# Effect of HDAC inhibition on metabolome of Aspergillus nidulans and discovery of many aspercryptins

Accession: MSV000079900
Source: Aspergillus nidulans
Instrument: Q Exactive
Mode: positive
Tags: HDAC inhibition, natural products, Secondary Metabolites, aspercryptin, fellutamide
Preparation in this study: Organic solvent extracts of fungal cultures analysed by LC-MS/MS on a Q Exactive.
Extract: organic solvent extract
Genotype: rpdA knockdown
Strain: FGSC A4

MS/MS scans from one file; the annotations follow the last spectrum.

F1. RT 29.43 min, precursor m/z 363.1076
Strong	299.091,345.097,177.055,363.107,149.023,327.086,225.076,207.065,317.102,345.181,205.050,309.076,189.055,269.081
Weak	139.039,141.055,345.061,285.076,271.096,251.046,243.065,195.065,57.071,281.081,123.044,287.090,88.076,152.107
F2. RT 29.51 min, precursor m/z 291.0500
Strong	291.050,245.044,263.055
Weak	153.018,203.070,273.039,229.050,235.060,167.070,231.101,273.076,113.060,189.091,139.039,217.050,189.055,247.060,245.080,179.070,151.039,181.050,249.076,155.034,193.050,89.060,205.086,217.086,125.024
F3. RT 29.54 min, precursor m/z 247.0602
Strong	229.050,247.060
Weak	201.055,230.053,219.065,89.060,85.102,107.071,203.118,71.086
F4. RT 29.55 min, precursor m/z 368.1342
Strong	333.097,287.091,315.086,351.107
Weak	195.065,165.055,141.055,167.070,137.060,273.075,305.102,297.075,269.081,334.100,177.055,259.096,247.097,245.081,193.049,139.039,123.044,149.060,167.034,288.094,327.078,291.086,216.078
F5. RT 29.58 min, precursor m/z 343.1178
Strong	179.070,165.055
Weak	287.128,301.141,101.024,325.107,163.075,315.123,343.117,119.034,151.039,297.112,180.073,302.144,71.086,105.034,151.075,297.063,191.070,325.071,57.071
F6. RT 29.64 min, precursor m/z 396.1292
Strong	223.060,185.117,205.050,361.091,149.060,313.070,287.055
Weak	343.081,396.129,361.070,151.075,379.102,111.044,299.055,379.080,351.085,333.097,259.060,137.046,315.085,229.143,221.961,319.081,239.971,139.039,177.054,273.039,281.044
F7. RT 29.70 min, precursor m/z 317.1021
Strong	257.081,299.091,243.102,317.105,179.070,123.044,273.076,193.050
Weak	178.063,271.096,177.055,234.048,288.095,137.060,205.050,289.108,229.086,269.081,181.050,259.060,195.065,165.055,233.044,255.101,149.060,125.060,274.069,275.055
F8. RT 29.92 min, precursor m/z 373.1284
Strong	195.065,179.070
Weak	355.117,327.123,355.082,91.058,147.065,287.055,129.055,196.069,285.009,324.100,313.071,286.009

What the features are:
F1 (363.1076): Likely formula C18H18O8 ([M+H]+, ion C18H19O8+).
Fragment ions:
57.071: C4H9+
123.044: C7H7O2+
139.039: C7H7O3+
141.055: C7H9O3+
149.023: C8H5O3+
177.055: C10H9O3+ (C8H10O5 lost)
189.055: C11H9O3+ (C7H10O5 lost)
195.065: C10H11O4+ (C8H8O4 lost)
205.050: C11H9O4+ (C7H10O4 lost)
207.065: C11H11O4+ (C7H8O4 lost)
225.076: C11H13O5+ (C7H6O3 lost)
243.065: C14H11O4+ (C4H8O4 lost)
269.081: C16H13O4+ (C2H6O4 lost)
271.096: C16H15O4+ (C2H4O4 lost)
281.081: C17H13O4+ (CH6O4 lost)
285.076: C16H13O5+ (C2H6O3 lost)
299.091: C17H15O5+ (CH2O2 + H2O lost)
309.076: C18H13O5+ (3 H2O lost)
317.102: C17H17O6+ (CH2O2 lost)
327.086: C18H15O6+ (2 H2O lost)
345.097: C18H17O7+ (H2O lost)
363.107: precursor
F2 (291.0500): Likely formula C14H10O7 ([M+H]+, ion C14H11O7+).
Fragment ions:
125.024: C6H5O3+ (C8H6O4 lost)
139.039: C7H7O3+ (C7H4O4 lost)
151.039: C8H7O3+ (C6H4O4 lost)
153.018: C7H5O4+ (C7H6O3 lost)
155.034: C7H7O4+ (C7H4O3 lost)
189.055: C11H9O3+ (C3H2O4 lost)
193.050: C10H9O4+ (C4H2O3 lost)
203.070: C12H11O3+ (C2O4 lost)
217.050: C12H9O4+ (C2H2O3 lost)
229.050: C13H9O4+ (CH2O3 lost)
235.060: C12H11O5+ (C2O2 lost)
245.044: C13H9O5+ (CH2O2 lost)
247.060: C13H11O5+ (CO2 lost)
263.055: C13H11O6+ (CO lost)
273.039: C14H9O6+ (H2O lost)
291.050: precursor
F3 (247.0602): Ion formula C13H11O5+; adduct and structure open.
Fragment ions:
201.055: C12H9O3+ (CH2O2 lost)
229.050: C13H9O4+ (H2O lost)
247.060: precursor
F4 (368.1342): Likely formula C17H18O8 ([M+NH4]+, ion C17H22NO8+).
Fragment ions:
137.060: C8H9O2+
141.055: C7H9O3+
165.055: C9H9O3+
167.070: C9H11O3+
195.065: C10H11O4+ (C7H11NO4 lost)
269.081: C16H13O4+ (CH9NO4 lost)
273.075: C15H13O5+ (C2H9NO3 lost)
287.091: C16H15O5+ (CH7NO3 lost)
297.075: C17H13O5+ (H9NO3 lost)
305.102: C16H17O6+ (CH5NO2 lost)
315.086: C17H15O6+ (2 H2O + NH3 lost)
333.097: C17H17O7+ (H2O + NH3 lost)
351.107: C17H19O8+ (NH3 lost)
F5 (343.1178): Ion formula C19H19O6+; adduct and structure open.
Fragment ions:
101.024: C4H5O3+
119.034: C4H7O4+
151.039: C8H7O3+ (C11H12O3 lost)
163.075: C10H11O2+ (C9H8O4 lost)
165.055: C9H9O3+ (C10H10O3 lost)
179.070: C10H11O3+ (C9H8O3 lost)
287.128: C17H19O4+ (C2O2 lost)
297.112: C18H17O4+ (CH2O2 lost)
315.123: C18H19O5+ (CO lost)
325.107: C19H17O5+ (H2O lost)
343.117: precursor
F6 (396.1292): Likely formula C18H18O9 ([M+NH4]+, ion C18H22NO9+).
Fragment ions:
111.044: C6H7O2+
139.039: C7H7O3+
149.060: C9H9O2+
151.075: C9H11O2+
177.054: C10H9O3+
185.117: C10H17O3+
205.050: C11H9O4+ (C7H13NO5 lost)
223.060: C11H11O5+ (C7H11NO4 lost)
259.060: C14H11O5+ (C4H11NO4 lost)
281.044: C16H9O5+ (C2H13NO4 lost)
287.055: C15H11O6+ (C3H11NO3 lost)
299.055: C16H11O6+ (C2H11NO3 lost)
313.070: C17H13O6+ (CH9NO3 lost)
319.081: C16H15O7+ (C2H7NO2 lost)
333.097: C17H17O7+ (CH5NO2 lost)
343.081: C18H15O7+ (2 H2O + NH3 lost)
361.091: C18H17O8+ (H2O + NH3 lost)
379.102: C18H19O9+ (NH3 lost)
396.129: precursor
F7 (317.1021): Likely formula C17H16O6 ([M+H]+, ion C17H17O6+).
Fragment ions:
123.044: C7H7O2+ (C10H10O4 lost)
125.060: C7H9O2+ (C10H8O4 lost)
137.060: C8H9O2+ (C9H8O4 lost)
149.060: C9H9O2+ (C8H8O4 lost)
165.055: C9H9O3+ (C8H8O3 lost)
177.055: C10H9O3+ (C7H8O3 lost)
178.063: C10H10O3+•
179.070: C10H11O3+ (C7H6O3 lost)
181.050: C9H9O4+ (C8H8O2 lost)
193.050: C10H9O4+ (C7H8O2 lost)
195.065: C10H11O4+ (C7H6O2 lost)
205.050: C11H9O4+ (C6H8O2 lost)
229.086: C14H13O3+ (C3H4O3 lost)
233.044: C12H9O5+ (C5H8O lost)
243.102: C15H15O3+ (C2H2O3 lost)
255.101: C16H15O3+ (CH2O3 lost)
257.081: C15H13O4+ (C2H4O2 lost)
259.060: C14H11O5+ (C3H6O lost)
269.081: C16H13O4+ (CH4O2 lost)
271.096: C16H15O4+ (CH2O2 lost)
273.076: C15H13O5+ (C2H4O lost)
275.055: C14H11O6+ (C3H6 lost)
289.108: C16H17O5+ (CO lost)
299.091: C17H15O5+ (H2O lost)
317.105: precursor
F8 (373.1284): Likely formula C20H20O7 ([M+H]+, ion C20H21O7+).
Fragment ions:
147.065: C6H11O4+
179.070: C10H11O3+ (C10H10O4 lost)
195.065: C10H11O4+ (C10H10O3 lost)
287.055: C15H11O6+ (C5H10O lost)
327.123: C19H19O5+ (CH2O2 lost)
355.117: C20H19O6+ (H2O lost)
